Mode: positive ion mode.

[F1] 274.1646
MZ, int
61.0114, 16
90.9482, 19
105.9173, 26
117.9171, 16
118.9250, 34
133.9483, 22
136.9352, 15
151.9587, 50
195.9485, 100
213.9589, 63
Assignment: Unassigned. RT 1.2 min.

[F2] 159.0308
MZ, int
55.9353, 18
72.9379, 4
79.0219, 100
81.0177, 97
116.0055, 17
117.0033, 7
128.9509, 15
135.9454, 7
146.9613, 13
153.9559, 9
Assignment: No annotation. RT 1.2 min.

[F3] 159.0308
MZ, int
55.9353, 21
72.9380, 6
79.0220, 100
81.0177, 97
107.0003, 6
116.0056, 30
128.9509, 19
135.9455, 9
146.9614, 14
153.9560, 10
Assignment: No annotation. RT 1.2 min.

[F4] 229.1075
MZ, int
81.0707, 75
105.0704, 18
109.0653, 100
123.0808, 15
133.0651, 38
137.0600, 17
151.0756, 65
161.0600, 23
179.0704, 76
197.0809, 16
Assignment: The ion is C11H17O5+. RT 1.3 min.
Peak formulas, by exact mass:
  81.0707 C6H9+
  105.0704 C8H9+
  109.0653 C7H9O+
  123.0808 C8H11O+
  133.0651 C9H9O+ (C2H8O4 lost)
  137.0600 C8H9O2+ (C3H8O3 lost)
  151.0756 C9H11O2+ (C2H6O3 lost)
  161.0600 C10H9O2+ (CH8O3 lost)
  179.0704 C10H11O3+ (CH6O2 lost)
  197.0809 C10H13O4+ (CH4O lost)

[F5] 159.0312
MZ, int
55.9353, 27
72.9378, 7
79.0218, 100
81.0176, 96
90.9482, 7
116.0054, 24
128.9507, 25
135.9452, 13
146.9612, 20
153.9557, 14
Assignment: No confident match or formula. RT 1.3 min.

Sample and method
Organism or sample type: Geissospermum laeve
Instrument: Q Exactive
This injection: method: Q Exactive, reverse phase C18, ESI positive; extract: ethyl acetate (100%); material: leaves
Title: sdiv ecometabolomics toydataset
Tags: ecometabolomics
MassIVE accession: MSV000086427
